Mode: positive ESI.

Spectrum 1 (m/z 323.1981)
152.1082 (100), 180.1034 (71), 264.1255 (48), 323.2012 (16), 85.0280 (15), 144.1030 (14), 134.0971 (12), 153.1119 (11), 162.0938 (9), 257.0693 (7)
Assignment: C17H27N2O4+; most likely C17H26N2O4 as [M+H]+. No structure assigned. Estimated probability 0.90. tR 3.6 min.
Annotated peaks: 85.0280 C4H5O2+ | 134.0971 C9H12N+ loss of C8H15NO4 | 144.1030 C7H14NO2+ loss of C10H13NO2 | 152.1082 C9H14NO+ loss of C8H13NO3 | 180.1034 C10H14NO2+ loss of C7H13NO2 | 264.1255 C14H18NO4+ loss of C3H9N | 323.2012 C17H27N2O4+ (precursor)
Candidates for C17H26N2O4 [M+H]+, with the chance of each: 21% CCCCc1ccc(C(=O)OC(CC(=O)[O-])C[N+](C)(C)C)nc1 (in silico) | 79% not listed

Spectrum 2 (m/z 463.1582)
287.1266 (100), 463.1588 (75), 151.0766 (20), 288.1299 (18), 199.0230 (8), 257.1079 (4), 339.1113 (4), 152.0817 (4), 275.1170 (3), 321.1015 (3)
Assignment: C21H28NaO10+; most likely C21H28O10 as [M+Na]+. No structure assigned. Estimated probability 0.94. tR 3.7 min.
Annotated peaks: 151.0766 C9H11O2+ | 199.0230 C6H8NaO6+ | 287.1266 C15H20NaO4+ loss of C6H8O6 | 463.1588 C21H28NaO10+ (precursor)
Candidates for C21H28O10 [M+Na]+, with the chance of each: 44% gamma-CEHC glucuronide, Cc1c(OC2OC(C(=O)O)C(O)C(O)C2O)cc2c(c1C)OC(C)(CCC(=O)O)CC2 | 56% not listed

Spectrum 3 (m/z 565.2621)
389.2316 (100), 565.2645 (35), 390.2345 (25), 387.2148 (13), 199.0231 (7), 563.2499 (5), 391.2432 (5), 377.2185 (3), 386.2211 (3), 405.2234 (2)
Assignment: C27H42NaO11+; most likely C27H42O11 as [M+Na]+. No structure assigned. Likely class: Steroids and steroid derivatives. Estimated probability 0.97. tR 4.0 min.
Annotated peaks: 199.0231 C6H8NaO6+ | 387.2148 C21H32NaO5+ loss of C6H10O6 | 389.2316 C21H34NaO5+ loss of C6H8O6 | 565.2645 C27H42NaO11+ (precursor)
Candidates for C27H42O11 [M+Na]+, with the chance of each: 21% Cortolone-3-glucuronide, CC12CC(OC3OC(C(=O)O)C(O)C(O)C3O)CCC1CCC1C2C(=O)CC2(C)C1CCC2(O)C(O)CO | 11% CC12CCC(O)CC1CCC1C2C(O)CC2(C)C1CCC2(O)C(=O)COC1OC(C(=O)O)C(O)C(O)C1O | 8% CC12CCC(OC3OC(C(=O)O)C(O)C(O)C3O)CC1CCC1C2C(O)CC2(C)C1CCC2(O)C(=O)CO | 5% CC12CC(=O)C(OC3OC(C(=O)O)C(O)C(O)C3O)CC1CCC1C2C(O)CC2(C)C1CCC2(O)CCO | 55% not listed

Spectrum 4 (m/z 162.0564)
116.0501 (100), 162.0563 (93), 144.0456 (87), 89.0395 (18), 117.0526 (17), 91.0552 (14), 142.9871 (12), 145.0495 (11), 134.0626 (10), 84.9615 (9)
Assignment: C9H8NO2+; most likely C9H7NO2 as [M+H]+. No structure assigned. Likely class: Quinolines and derivatives. Estimated probability 0.96. tR 2.6 min.
Annotated peaks: 89.0395 C7H5+ loss of C2H3NO2 | 91.0552 C7H7+ loss of C2HNO2 | 116.0501 C8H6N+ loss of CH2O2 | 144.0456 C9H6NO+ loss of H2O | 162.0563 C9H8NO2+ (precursor)

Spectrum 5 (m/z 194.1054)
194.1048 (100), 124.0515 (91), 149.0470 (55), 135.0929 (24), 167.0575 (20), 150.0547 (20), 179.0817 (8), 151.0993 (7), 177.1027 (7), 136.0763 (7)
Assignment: C8H12N5O+; most likely C8H11N5O as [M+H]+. No structure assigned. Estimated probability 0.99. tR 0.5 min.
Annotated peaks: 124.0515 C5H6N3O+ loss of C3H6N2 | 149.0470 C6H5N4O+ loss of C2H7N | 150.0547 C6H6N4O+• | 151.0993 C7H11N4+ loss of HNCO | 194.1048 C8H12N5O+ (precursor)
Candidates for C8H11N5O [M+H]+, with the chance of each: 9% CN(C)c1nc(O)c2c(ncn2C)n1 | 6% 2-(dimethylamino)-9-methyl-1H-purin-6-one, CN(C)c1nc2c(ncn2C)c(=O)[nH]1 | 85% not listed

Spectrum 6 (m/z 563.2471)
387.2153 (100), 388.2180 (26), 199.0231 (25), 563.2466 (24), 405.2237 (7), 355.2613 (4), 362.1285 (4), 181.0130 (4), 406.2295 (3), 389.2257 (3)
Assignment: C27H40NaO11+; most likely C27H40O11 as [M+Na]+. No structure assigned. Estimated probability 0.96. tR 4.1 min.
Annotated peaks: 199.0231 C6H8NaO6+ | 355.2613 C22H36NaO2+ | 387.2153 C21H32NaO5+ loss of C6H8O6 | 563.2466 C27H40NaO11+ (precursor)
Candidates for C27H40O11 [M+Na]+, with the chance of each: 16% Tetrahydroaldosterone-3-glucuronide, CC12CCC(OC3OC(C(=O)O)C(O)C(O)C3O)CC1CCC1C2C2CC3(C(O)O2)C(C(=O)CO)CCC13 | 12% CC12CCC(O)CC1CCC1C2C(=O)CC2(C)C1CCC2(O)C(=O)COC1OC(C(=O)O)C(O)C(O)C1O | 72% not listed

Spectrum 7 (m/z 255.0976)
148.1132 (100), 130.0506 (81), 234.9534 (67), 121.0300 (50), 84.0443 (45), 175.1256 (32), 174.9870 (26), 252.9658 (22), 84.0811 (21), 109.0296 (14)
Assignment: Ion formula C11H15N2O5+; adduct and structure open. Estimated probability 0.98. tR 0.6 min.
Annotated peaks: 84.0443 C4H6NO+ loss of C7H9NO4 | 84.0811 C5H10N+ loss of C6H5NO5 | 109.0296 C6H5O2+ loss of C5H10N2O3 | 121.0300 C7H5O2+ loss of C4H10N2O3 | 130.0506 C5H8NO3+ loss of C6H7NO2 | 148.1132 C10H14N+ loss of CHNO5

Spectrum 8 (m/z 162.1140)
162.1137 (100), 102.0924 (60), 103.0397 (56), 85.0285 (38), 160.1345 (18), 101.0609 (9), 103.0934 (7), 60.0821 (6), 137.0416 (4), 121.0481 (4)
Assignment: Ion formula C7H16NO3+; adduct and structure open. Estimated probability 1.00. tR 0.3 min.
Annotated peaks: 60.0821 C3H10N+ loss of C4H6O3 | 85.0285 C4H5O2+ loss of C3H11NO | 101.0609 C5H9O2+ loss of C2H7NO | 102.0924 C5H12NO+ loss of C2H4O2 | 103.0397 C4H7O3+ loss of C3H9N | 162.1137 C7H16NO3+ (precursor)

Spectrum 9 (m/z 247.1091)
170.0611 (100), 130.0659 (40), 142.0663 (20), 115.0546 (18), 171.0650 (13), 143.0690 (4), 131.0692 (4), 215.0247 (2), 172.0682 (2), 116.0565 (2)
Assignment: Ion formula C13H15N2O3+; adduct and structure open. Estimated probability 0.98. tR 3.3 min.
Annotated peaks: 115.0546 C9H7+ loss of C4H8N2O3 | 130.0659 C9H8N+ loss of C4H7NO3 | 142.0663 C10H8N+ loss of C3H7NO3 | 170.0611 C11H8NO+ loss of C2H7NO2

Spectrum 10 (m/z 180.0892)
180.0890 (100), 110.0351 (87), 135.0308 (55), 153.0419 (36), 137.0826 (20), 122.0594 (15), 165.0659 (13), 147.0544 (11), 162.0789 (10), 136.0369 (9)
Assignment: Ion formula C7H10N5O+; adduct and structure open. Estimated probability 1.00. tR 0.4 min.
Annotated peaks: 110.0351 C4H4N3O+ loss of C3H6N2 | 122.0594 C5H6N4+• | 135.0308 C5H3N4O+ loss of C2H7N | 137.0826 C6H9N4+ loss of HNCO | 147.0544 C6H5N5+• | 162.0789 C7H8N5+ loss of H2O | 165.0659 C6H7N5O+• | 180.0890 C7H10N5O+ (precursor)

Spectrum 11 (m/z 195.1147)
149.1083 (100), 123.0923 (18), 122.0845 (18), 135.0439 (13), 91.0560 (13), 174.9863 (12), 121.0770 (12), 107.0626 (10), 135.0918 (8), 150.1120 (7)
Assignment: C10H15N2O2+; most likely C10H14N2O2 as [M+H]+. No structure assigned. Estimated probability 0.93. tR 2.7 min.
Annotated peaks: 91.0560 C7H7+ loss of C3H8N2O2 | 121.0770 C7H9N2+ loss of C3H6O2 | 122.0845 C7H10N2+• | 123.0923 C7H11N2+ loss of C3H4O2 | 135.0439 C8H7O2+ loss of C2H8N2 | 135.0918 C8H11N2+ loss of C2H4O2 | 149.1083 C9H13N2+ loss of CH2O2
Candidates for C10H14N2O2 [M+H]+, with the chance of each: 10% 4-(5,6-dimethylpyrazin-2-yl)butanoic acid, Cc1ncc(CCCC(=O)O)nc1C | 7% Cc1cnc(C)c(CCCC(=O)O)n1 (in silico) | 4% Cc1cnc(CCCC(=O)O)c(C)n1 (in silico) | 79% not listed

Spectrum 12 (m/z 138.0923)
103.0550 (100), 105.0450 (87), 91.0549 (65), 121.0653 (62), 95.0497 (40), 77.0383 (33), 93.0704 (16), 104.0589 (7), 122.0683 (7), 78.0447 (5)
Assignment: Ion formula C8H12NO+; adduct and structure open. Estimated probability 1.00. tR 0.4 min.
Annotated peaks: 77.0383 C6H5+ loss of C2H7NO | 91.0549 C7H7+ loss of CH5NO | 93.0704 C7H9+ loss of CH3NO | 95.0497 C6H7O+ loss of C2H5N | 103.0550 C8H7+ loss of H2O + NH3 | 121.0653 C8H9O+ loss of NH3

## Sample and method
Sample origin: Homo sapiens
Instrument: impact
Preparation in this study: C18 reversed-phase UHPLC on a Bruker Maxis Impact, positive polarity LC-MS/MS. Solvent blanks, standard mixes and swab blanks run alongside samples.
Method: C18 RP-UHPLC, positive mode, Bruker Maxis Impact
Material: Urine
Clinical group: type 1 diabetes
Data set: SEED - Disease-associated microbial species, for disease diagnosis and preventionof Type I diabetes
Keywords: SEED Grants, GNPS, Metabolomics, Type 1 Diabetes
